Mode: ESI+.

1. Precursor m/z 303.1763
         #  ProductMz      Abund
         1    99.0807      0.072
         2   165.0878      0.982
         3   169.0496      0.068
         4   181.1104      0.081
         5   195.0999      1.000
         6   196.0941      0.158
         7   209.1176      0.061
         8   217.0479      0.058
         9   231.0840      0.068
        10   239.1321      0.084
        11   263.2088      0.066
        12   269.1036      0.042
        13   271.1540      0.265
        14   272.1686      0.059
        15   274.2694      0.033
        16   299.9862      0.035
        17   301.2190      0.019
Composition C11H23N6O4+; not identified further. tR 2.7 min.
Assigned peaks: 99.0807 = C6H11O+; 195.0999 = C9H13N3O2+•; 196.0941 = C8H12N4O2+•; 231.0840 = C6H11N6O4+

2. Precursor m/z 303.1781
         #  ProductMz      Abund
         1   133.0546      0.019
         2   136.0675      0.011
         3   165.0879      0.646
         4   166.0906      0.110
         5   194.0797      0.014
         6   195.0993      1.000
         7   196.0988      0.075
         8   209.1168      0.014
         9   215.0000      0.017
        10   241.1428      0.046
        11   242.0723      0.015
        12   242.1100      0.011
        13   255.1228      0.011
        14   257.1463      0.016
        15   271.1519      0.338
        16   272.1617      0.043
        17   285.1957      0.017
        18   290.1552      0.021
Composition C11H23N6O4+; not identified further. tR 2.8 min.
Assigned peaks: 195.0993 = C9H13N3O2+•; 271.1519 = C10H19N6O3+

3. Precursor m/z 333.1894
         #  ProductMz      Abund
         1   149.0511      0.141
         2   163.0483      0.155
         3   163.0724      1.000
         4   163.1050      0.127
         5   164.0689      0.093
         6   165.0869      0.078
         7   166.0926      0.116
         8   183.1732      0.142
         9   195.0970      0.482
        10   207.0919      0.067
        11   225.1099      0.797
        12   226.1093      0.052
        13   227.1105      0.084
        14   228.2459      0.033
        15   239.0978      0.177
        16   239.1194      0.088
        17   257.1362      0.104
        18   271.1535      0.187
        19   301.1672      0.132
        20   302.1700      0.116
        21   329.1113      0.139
Ion C12H25N6O5+, likely [M+H]+ of C12H24N6O5; structure open. tR 2.9 min.
Assigned peaks: 163.0724 = C6H7N6+; 165.0869 = C5H13N2O4+; 195.0970 = C6H15N2O5+; 225.1099 = C10H15N3O3+•; 257.1362 = C9H17N6O3+; 302.1700 = C11H22N6O4+•
Possible structures for C12H24N6O5 [M+H]+ (probability): COCN(COC)c1nc(NCO)nc(N(COC)COC)n1, p=0.47; COCNc1nc(N(CO)COC)nc(N(COC)COC)n1, p=0.30; none of these, p=0.23

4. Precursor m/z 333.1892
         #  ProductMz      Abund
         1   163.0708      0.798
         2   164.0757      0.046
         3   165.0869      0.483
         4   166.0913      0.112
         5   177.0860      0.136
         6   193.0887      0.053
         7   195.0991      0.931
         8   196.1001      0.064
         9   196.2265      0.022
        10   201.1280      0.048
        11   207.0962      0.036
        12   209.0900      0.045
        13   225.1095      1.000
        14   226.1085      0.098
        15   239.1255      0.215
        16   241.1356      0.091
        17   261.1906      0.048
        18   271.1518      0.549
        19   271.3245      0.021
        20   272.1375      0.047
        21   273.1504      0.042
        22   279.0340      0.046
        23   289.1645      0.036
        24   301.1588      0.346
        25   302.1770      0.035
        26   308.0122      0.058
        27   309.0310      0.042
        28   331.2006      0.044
Ion C12H25N6O5+, likely [M+H]+ of C12H24N6O5; structure open. tR 3.0 min.
Assigned peaks: 163.0708 = C5H11N2O4+; 165.0869 = C5H13N2O4+; 177.0860 = C6H13N2O4+; 195.0991 = C9H13N3O2+•; 225.1095 = C10H15N3O3+•; 239.1255 = C9H15N6O2+; 261.1906 = C11H25N4O3+; 271.1518 = C10H19N6O3+
Possible structures for C12H24N6O5 [M+H]+ (probability): COCN(COC)c1nc(NCO)nc(N(COC)COC)n1, p=0.47; COCNc1nc(N(CO)COC)nc(N(COC)COC)n1, p=0.30; none of these, p=0.23

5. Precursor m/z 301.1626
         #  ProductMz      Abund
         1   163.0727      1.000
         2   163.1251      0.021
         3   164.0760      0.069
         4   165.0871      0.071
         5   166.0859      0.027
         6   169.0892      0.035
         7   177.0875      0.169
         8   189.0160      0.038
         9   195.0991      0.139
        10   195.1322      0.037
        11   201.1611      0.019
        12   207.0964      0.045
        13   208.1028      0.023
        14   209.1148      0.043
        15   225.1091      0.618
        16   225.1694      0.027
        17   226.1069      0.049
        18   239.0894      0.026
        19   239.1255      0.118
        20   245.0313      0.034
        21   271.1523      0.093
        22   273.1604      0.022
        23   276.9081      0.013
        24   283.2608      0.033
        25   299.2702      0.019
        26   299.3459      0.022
Ion C11H21N6O4+, likely [M+H]+ of C11H20N6O4; structure open. tR 3.0 min.
Assigned peaks: 163.0727 = C6H7N6+; 177.0875 = C6H13N2O4+; 195.0991 = C7H11N6O+; 209.1148 = C8H13N6O+; 225.1091 = C8H13N6O2+; 239.1255 = C9H15N6O2+; 271.1523 = C10H19N6O3+
Possible structures (probability): COCNc1nc(N(CO)COC)nc(N(CO)COC)n1 as [M+H-H2O]+, p=0.18; COCNc1nc(NC(C)=O)nc(N(COC)COC)n1 as [M+H]+, p=0.07; COCN(CO)c1nc(NCO)nc(N(COC)COC)n1 as [M+H-H2O]+, p=0.06; COCNc1nc(N(C)COC)nc(N(C=O)COC)n1 as [M+H]+, p=0.04; none of these, p=0.65

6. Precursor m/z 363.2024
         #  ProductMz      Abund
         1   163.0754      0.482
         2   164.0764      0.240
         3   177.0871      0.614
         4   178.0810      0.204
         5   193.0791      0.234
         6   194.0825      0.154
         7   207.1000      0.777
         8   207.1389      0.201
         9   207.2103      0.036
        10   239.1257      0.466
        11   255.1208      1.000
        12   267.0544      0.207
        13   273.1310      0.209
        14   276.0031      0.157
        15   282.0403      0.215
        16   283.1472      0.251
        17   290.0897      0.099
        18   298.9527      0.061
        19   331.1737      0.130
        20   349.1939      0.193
Ion C13H27N6O6+, likely [M+H]+ of C13H26N6O6; structure open. Likely class: Organonitrogen compounds. tR 3.0 min.
Assigned peaks: 239.1257 = C11H17N3O3+•; 255.1208 = C11H17N3O4+•; 273.1310 = C9H17N6O4+; 331.1737 = C12H23N6O5+
Possible structures for C13H26N6O6 [M+H]+ (probability): COCN(CO)c1nc(N(CO)COC)nc(N(COC)COC)n1, p=0.46; COCN(COC)c1nc(N(CO)CO)nc(N(COC)COC)n1, p=0.08; COCN(CO)c1nc(N(COC)COC)nc(N(CO)C(C)O)n1, p=0.04; none of these, p=0.42

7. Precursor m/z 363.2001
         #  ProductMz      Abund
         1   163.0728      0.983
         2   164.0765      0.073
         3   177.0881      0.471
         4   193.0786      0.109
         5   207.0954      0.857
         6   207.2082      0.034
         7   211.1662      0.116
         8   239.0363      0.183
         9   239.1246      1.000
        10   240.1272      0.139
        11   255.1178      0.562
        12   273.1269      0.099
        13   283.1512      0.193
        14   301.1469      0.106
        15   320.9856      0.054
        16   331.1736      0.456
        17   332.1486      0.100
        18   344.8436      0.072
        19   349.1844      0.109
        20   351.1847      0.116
Ion C13H27N6O6+, likely [M+H]+ of C13H26N6O6; structure open. Likely class: Organonitrogen compounds. tR 3.0 min.
Assigned peaks: 163.0728 = C6H7N6+; 211.1662 = C9H19N6+; 239.1246 = C8H19N2O6+; 283.1512 = C11H19N6O3+; 331.1736 = C12H23N6O5+; 349.1844 = C12H25N6O6+
Possible structures for C13H26N6O6 [M+H]+ (probability): COCN(CO)c1nc(N(CO)COC)nc(N(COC)COC)n1, p=0.46; COCN(COC)c1nc(N(CO)CO)nc(N(COC)COC)n1, p=0.08; COCN(CO)c1nc(N(COC)COC)nc(N(CO)C(C)O)n1, p=0.04; none of these, p=0.42

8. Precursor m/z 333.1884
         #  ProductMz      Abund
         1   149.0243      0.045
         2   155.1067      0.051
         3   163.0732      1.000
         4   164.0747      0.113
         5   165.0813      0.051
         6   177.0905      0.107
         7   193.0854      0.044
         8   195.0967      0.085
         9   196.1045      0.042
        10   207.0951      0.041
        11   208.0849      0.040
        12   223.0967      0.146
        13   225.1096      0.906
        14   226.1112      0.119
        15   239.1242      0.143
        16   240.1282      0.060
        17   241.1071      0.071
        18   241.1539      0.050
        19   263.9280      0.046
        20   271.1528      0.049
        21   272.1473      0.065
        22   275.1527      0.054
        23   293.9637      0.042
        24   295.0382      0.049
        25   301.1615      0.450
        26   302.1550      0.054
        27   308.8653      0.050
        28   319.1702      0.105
Ion C12H25N6O5+, likely [M+H]+ of C12H24N6O5; structure open. tR 3.2 min.
Assigned peaks: 149.0243 = C8H5O3+; 163.0732 = C6H7N6+; 195.0967 = C6H15N2O5+; 225.1096 = C10H15N3O3+•; 239.1242 = C9H15N6O2+; 301.1615 = C11H21N6O4+; 319.1702 = C11H23N6O5+
Possible structures for C12H24N6O5 [M+H]+ (probability): COCN(COC)c1nc(NCO)nc(N(COC)COC)n1, p=0.47; COCNc1nc(N(CO)COC)nc(N(COC)COC)n1, p=0.30; none of these, p=0.23

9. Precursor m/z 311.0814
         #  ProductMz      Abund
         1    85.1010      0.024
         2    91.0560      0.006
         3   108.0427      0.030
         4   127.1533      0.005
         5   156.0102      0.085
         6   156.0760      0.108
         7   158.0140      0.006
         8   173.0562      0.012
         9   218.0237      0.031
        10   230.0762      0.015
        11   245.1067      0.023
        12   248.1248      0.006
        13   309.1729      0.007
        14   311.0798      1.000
[M+H]+, C12H14N4O4S, COc1cc(NS(=O)(=O)c2ccc(N)cc2)nc(OC)n1, Sulfadimethoxine [level 2] A positional isomer or stereoisomer could give the same spectrum. Class: Benzenoids / Benzene and substituted derivatives. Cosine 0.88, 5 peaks. tR 3.3 min.
Assigned peaks: 156.0760 = C6H10N3O2+; 218.0237 = C6H8N3O4S+; 311.0798 = C12H15N4O4S+ precursor

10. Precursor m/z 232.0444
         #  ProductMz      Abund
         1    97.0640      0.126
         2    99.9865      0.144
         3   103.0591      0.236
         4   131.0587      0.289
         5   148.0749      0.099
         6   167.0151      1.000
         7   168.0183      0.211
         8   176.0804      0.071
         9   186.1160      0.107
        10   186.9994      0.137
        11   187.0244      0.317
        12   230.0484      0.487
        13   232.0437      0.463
Ion C9H11FNO3S+, likely [M+H]+ of C9H10FNO3S; structure open. Likely class: Benzene and substituted derivatives. tR 3.4 min.
Assigned peaks: 97.0640 = C6H9O+; 148.0749 = C9H10NO+; 167.0151 = C8H7O2S+; 232.0437 = C9H11FNO3S+ precursor
Possible structures for C9H10FNO3S [M+H]+ (probability): 4-(2-formamidoethyl)benzenesulfonyl fluoride, O=CNCCc1ccc(S(=O)(=O)F)cc1, p=0.44; none of these, p=0.56

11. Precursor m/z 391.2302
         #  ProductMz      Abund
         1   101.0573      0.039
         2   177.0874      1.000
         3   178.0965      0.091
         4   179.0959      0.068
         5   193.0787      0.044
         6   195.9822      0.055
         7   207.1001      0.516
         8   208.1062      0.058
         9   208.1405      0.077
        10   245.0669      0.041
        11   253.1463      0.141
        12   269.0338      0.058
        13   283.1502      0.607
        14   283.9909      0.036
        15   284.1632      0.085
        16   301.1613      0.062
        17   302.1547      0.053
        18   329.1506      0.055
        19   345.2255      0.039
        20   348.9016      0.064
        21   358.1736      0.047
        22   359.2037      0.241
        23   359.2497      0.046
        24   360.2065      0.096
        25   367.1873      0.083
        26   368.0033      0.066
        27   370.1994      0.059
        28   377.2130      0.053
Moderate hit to Hexa(methoxymethyl)melamine, COCN(COC)c1nc(N(COC)COC)nc(N(COC)COC)n1; C15H30N6O6 as [M+H]+. The formula is firmer than the structure. (Organic nitrogen compounds / Organonitrogen compounds). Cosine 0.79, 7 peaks. tR 3.9 min.
Assigned peaks: 301.1613 = C11H21N6O4+; 359.2037 = C14H27N6O5+; 377.2130 = C14H29N6O6+

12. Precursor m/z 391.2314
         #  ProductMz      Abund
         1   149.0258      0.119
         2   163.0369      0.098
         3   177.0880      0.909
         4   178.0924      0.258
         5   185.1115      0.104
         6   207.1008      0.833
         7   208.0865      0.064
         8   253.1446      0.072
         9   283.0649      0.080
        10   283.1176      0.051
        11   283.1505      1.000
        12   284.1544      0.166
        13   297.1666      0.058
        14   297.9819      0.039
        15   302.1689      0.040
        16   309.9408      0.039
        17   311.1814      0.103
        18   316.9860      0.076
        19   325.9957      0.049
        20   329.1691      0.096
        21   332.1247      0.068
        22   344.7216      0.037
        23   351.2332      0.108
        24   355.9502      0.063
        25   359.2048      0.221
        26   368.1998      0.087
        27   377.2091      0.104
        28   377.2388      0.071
Level 3: C15H30N6O6 | [M+H]+ | Hexa(methoxymethyl)melamine or isomer | COCN(COC)c1nc(N(COC)COC)nc(N(COC)COC)n1. Belongs to Organonitrogen compounds. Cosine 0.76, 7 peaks. tR 4.0 min.
Assigned peaks: 283.1505 = C13H21N3O4+•; 359.2048 = C14H27N6O5+

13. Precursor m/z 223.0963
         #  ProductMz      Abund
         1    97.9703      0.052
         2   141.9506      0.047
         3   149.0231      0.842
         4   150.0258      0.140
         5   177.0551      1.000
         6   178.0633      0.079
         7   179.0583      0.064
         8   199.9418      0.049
Best structure, with high confidence: Diethyl phthalate, CCOC(=O)c1ccccc1C(=O)OCC (C12H14O4, [M+H]+). tR 4.6 min.
Assigned peaks: 149.0231 = C8H5O3+; 177.0551 = C10H9O3+
Possible structures for C12H14O4 [M+H]+ (probability): Diethyl phthalate, CCOC(=O)c1ccccc1C(=O)OCC, p=0.93; none of these, p=0.07

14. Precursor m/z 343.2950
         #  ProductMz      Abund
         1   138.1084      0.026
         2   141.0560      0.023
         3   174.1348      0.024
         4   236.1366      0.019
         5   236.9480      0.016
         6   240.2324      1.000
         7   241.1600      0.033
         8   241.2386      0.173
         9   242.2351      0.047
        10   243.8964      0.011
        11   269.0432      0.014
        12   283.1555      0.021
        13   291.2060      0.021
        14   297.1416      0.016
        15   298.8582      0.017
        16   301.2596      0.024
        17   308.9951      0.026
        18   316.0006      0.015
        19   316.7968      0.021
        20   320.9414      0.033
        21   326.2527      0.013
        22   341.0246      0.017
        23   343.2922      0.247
Composition C19H39N2O3+; not identified further. Likely class: Carboxylic acids and derivatives. tR 4.7 min.
Assigned peaks: 240.2324 = C15H30NO+; 343.2922 = C19H39N2O3+ precursor

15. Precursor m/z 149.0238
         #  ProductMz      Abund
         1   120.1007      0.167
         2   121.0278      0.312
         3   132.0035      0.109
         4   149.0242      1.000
Composition C8H5O3+; not identified further. tR 6.2 min.
Assigned peaks: 121.0278 = C7H5O2+; 149.0242 = C8H5O3+ precursor

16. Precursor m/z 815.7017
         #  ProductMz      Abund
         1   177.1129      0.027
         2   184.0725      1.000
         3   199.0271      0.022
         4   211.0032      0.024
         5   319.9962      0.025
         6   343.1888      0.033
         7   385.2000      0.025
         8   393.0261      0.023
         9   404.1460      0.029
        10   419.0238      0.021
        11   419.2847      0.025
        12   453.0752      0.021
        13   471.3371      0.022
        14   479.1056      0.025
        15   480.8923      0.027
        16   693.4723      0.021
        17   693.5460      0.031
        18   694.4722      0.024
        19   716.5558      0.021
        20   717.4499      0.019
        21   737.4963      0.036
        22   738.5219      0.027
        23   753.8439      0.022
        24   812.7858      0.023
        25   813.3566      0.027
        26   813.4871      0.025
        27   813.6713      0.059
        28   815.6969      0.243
Level 3: SM 42:1;O2 | C47H95N2O6P | [M+H]+. tR 6.8 min.
Assigned peaks: 184.0725 = C5H15NO4P+; 815.6969 = C47H96N2O6P+ precursor

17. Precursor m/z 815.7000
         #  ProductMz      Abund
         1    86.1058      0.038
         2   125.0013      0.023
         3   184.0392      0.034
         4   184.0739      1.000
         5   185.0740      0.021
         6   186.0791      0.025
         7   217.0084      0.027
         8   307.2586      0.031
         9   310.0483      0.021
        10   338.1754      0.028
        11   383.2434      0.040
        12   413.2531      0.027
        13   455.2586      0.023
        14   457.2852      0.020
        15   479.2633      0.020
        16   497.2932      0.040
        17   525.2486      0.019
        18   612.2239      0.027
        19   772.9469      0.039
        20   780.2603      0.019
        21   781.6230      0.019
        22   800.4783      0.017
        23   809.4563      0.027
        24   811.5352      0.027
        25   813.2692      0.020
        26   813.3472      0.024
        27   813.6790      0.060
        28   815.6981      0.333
sphingomyelin; SM 42:1;O2; C47H95N2O6P; [M+H]+. Sum composition; the individual chains are not resolved. tR 7.1 min.
Assigned peaks: 184.0739 = C5H15NO4P+; 815.6981 = C47H96N2O6P+ precursor

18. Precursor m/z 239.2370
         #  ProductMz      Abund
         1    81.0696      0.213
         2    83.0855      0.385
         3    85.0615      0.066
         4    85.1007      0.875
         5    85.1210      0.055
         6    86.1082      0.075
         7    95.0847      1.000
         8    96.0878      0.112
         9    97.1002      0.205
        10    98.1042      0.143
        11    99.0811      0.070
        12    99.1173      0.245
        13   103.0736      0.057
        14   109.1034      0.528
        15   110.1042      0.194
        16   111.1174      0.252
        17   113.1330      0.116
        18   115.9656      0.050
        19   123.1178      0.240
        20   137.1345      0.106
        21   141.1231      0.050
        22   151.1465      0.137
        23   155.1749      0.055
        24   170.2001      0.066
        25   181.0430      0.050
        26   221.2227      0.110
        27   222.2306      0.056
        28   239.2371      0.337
Composition C16H31O+; not identified further. Likely class: Fatty Acyls. Possibly formed in the source. tR 7.5 min.
Assigned peaks: 81.0696 = C6H9+; 83.0855 = C6H11+; 85.1007 = C6H13+; 95.0847 = C7H11+; 97.1002 = C7H13+; 99.0811 = C6H11O+; 99.1173 = C7H15+; 111.1174 = C8H15+; 113.1330 = C8H17+; 123.1178 = C9H15+; 239.2371 = C16H31O+ precursor

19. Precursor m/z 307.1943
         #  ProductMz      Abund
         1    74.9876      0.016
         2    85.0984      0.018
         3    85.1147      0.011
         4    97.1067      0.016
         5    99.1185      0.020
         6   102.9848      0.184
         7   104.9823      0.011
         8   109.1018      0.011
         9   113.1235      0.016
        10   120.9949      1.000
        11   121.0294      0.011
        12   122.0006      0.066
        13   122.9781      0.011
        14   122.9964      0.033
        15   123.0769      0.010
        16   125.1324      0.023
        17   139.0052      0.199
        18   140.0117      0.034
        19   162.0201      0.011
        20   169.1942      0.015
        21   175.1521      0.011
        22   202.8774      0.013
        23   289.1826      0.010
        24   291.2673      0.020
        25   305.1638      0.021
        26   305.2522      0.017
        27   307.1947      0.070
Ion C15H31O4S+, likely [M+H]+ of C15H30O4S; structure open. Likely class: Sulfonyls. tR 7.5 min.
Assigned peaks: 102.9848 = C3H3O2S+; 120.9949 = C3H5O3S+; 139.0052 = C3H7O4S+; 307.1947 = C15H31O4S+ precursor

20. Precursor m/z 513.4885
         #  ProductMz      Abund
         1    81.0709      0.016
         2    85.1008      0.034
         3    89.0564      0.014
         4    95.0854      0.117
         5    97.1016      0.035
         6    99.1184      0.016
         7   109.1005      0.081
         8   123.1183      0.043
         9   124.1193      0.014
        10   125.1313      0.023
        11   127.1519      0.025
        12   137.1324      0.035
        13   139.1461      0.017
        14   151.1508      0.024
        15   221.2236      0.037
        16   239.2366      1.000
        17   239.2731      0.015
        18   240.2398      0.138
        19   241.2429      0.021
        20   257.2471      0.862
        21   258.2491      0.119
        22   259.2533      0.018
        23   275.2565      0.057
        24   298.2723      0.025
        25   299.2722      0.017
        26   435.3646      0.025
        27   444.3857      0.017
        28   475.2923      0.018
Composition C32H65O4+; not identified further. Likely class: Fatty Acyls. tR 7.5 min.
Assigned peaks: 95.0854 = C7H11+; 109.1005 = C8H13+; 239.2366 = C16H31O+; 257.2471 = C16H33O2+; 275.2565 = C16H35O3+

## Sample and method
Organism: Homo sapiens
Acquired on: maXis
Clinical group: severe dental caries
Method: C18 reverse phase, ESI positive, maXis
Extract: methanol-water (4:1)
Material: saliva
Dentition stage: Primary
Project: Children Saliva
